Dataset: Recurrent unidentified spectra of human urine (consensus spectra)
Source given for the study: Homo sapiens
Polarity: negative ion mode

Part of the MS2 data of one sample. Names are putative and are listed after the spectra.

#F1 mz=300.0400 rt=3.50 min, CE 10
96.9595:100[HO4S-] 124.9905:3 187.0606:2 202.0716:2 254.8561:15 300.0391:15[C8H14NO9S- precursor]
#F2 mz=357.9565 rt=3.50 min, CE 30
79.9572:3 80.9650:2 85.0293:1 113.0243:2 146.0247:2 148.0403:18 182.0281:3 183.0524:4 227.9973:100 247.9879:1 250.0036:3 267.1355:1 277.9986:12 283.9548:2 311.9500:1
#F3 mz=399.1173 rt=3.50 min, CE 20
59.0137:2 71.0137:2 89.0243:2 113.0243:2 131.0348:1 135.0311:66 188.9863:2 249.0631:25 267.0737:3[C10H11N4O5-] 399.1159:100[C15H19N4O9- precursor]
#F4 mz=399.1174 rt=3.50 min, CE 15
135.0311:13 188.9863:1 249.0631:6 267.0737:1[C10H11N4O5-] 399.1159:100[C15H19N4O9- precursor]
#F5 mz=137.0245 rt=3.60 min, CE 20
69.0344:3 92.9047:1 92.9198:4 92.9937:4 93.0344:100[C6H5O- loss of CO2] 94.0297:3 108.9373:3 109.0293:3 137.0243:28[C7H5O3- precursor]
#F6 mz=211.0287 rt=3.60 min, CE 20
96.9600:58[HO4S-] 120.9964:1 131.0713:18[C6H11O3- loss of SO3] 165.0418:2 165.0768:1 211.0283:100[C6H11O6S- precursor]
#F7 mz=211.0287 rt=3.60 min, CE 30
85.0658:4 95.9344:2 96.9600:100[HO4S-] 131.0713:46[C6H11O3- loss of SO3] 165.0417:3 211.0283:18[C6H11O6S- precursor]
#F8 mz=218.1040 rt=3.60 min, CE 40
71.0138:12[C3H3O2-] 79.9574:10 88.0403:21[C3H6NO2-] 89.0243:24[C3H5O3-] 96.0454:14[C5H6NO-] 98.0610:43[C5H8NO-] 100.0767:100[C5H10NO-] 118.9661:8 124.0165:18[C6H4O3-•] 128.0716:14[C6H10NO2- loss of C3H6O3] 138.0560:26[C7H8NO2- loss of C2H8O3] 139.0401:8[C7H7O3- loss of C2H9NO2] 142.9662:16 144.9819:12 146.0822:11[C6H12NO3- loss of C3H4O2] 170.9612:20 172.0979:55[C8H14NO3- loss of CH2O2] 218.1033:10[C9H16NO5- precursor]
#F9 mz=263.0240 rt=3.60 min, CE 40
79.9573:5 80.9651:1 96.9600:2 121.0294:1 123.0450:100[C7H7O2-] 162.8935:2 183.0663:27[C9H11O4- loss of SO3]
#F10 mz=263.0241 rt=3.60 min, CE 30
79.9573:5 80.9651:2 87.0450:2 96.9600:3 121.0294:2 123.0450:53[C7H7O2-] 162.8935:2 165.0417:1 183.0663:100[C9H11O4- loss of SO3] 263.0233:19[C9H11O7S- precursor]
#F11 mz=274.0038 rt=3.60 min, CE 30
74.0246:5[C2H4NO2- glycinate] 93.0345:26[C6H5O-] 100.0039:100[C3H2NO3-] 150.0560:11[C8H8NO2-] 153.9815:1 194.0459:60[C9H8NO4- from *Oc1ccc(C(=O)NCC(=O)O)cc1] 194.0820:2 274.0031:2[C9H8NO7S- precursor]
#F12 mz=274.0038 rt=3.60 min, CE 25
74.0246:1[C2H4NO2- glycinate] 93.0345:11[C6H5O-] 100.0039:62[C3H2NO3-] 150.0560:7[C8H8NO2-] 153.9814:1[C2H4NO5S-] 194.0459:100[C9H8NO4- from *Oc1ccc(C(=O)NCC(=O)O)cc1] 194.0815:2 274.0031:10[C9H8NO7S- precursor]

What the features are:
F1 (300.0400): Likely formula C8H15NO9S ([M-H]-, ion C8H14NO9S-). Class: Organooxygen compounds. (p = 0.99).
Possible structures for C8H15NO9S [M-H]- (probability): N-Acetylglucosamine 6-sulfate, CC(=O)NC1C(O)OC(COS(=O)(=O)O)C(O)C1O, p=27% | CC(=O)NC1C(O)OC(CO)C(OS(=O)(=O)O)C1O, p=14% | N-acetyl-d-galactosamine 4-sulfate, CC(=O)NC(C=O)C(O)C(OS(=O)(=O)O)C(O)CO, p=11% | CC(=O)NC(C=O)C(OS(=O)(=O)O)C(O)C(O)CO, p=7% | N-Acetylgalactosamine 6-sulfate, CC(=O)NC(C=O)C(O)C(O)C(O)COS(=O)(=O)O, p=6% | something else, p=35%
F2 (357.9565): Unassigned.
F3 (399.1173): Likely formula C15H20N4O9 ([M-H]-, ion C15H19N4O9-).
Possible structures for C15H20N4O9 [M-H]- (probability): O=c1[nH]cnc2c1ncn2C1OC(COC2OC(CO)C(O)C2O)C(O)C1O, p=8% | Oc1ncnc2c1ncn2C1OC(COC2OCC(O)C(O)C2O)C(O)C1O (in silico), p=7% | OCC1OC(OC2C(O)C(CO)OC2n2cnc3c(O)ncnc32)C(O)C1O (in silico), p=3% | something else, p=82%
F4 (399.1174): Likely formula C15H20N4O9 ([M-H]-, ion C15H19N4O9-). (p = 0.95).
Possible structures for C15H20N4O9 [M-H]- (probability): O=c1[nH]cnc2c1ncn2C1OC(COC2OC(CO)C(O)C2O)C(O)C1O, p=8% | Oc1ncnc2c1ncn2C1OC(COC2OCC(O)C(O)C2O)C(O)C1O (in silico), p=7% | OCC1OC(OC2C(O)C(CO)OC2n2cnc3c(O)ncnc32)C(O)C1O (in silico), p=3% | something else, p=82%
F5 (137.0245): Ion formula C7H5O3-; adduct and structure open. (p = 0.92)
F6 (211.0287): Likely formula C6H12O6S ([M-H]-, ion C6H11O6S-). (p = 0.90)
F7 (211.0287): Likely formula C6H12O6S ([M-H]-, ion C6H11O6S-). (p = 0.90)
F8 (218.1040): Ion formula C9H16NO5-; adduct and structure open.
F9 (263.0240): Likely formula C9H12O7S ([M-H]-, ion C9H11O7S-). Class: Organic sulfuric acids and derivatives. (p = 0.99).
Possible structures for C9H12O7S [M-H]- (probability): O=S(=O)(O)Oc1ccc(CC(O)CO)cc1O (in silico), p=7% | O=S(=O)(O)Oc1cc(CC(O)CO)ccc1O (in silico), p=6% | something else, p=87%
F10 (263.0241): Likely formula C9H12O7S ([M-H]-, ion C9H11O7S-). Class: Organic sulfuric acids and derivatives.
Possible structures for C9H12O7S [M-H]- (probability): O=S(=O)(O)Oc1ccc(CC(O)CO)cc1O (in silico), p=7% | O=S(=O)(O)Oc1cc(CC(O)CO)ccc1O (in silico), p=6% | something else, p=87%
F11 (274.0038): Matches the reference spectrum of 4-Hydroxyhippuric acid sulfate. Formula C9H9NO7S, ion [M-H]-, structure O=C(O)CNC(=O)c1ccc(OS(=O)(=O)O)cc1.
F12 (274.0038): Level 2: 4-Hydroxyhippuric acid sulfate | C9H9NO7S | [M-H]- | O=C(O)CNC(=O)c1ccc(OS(=O)(=O)O)cc1
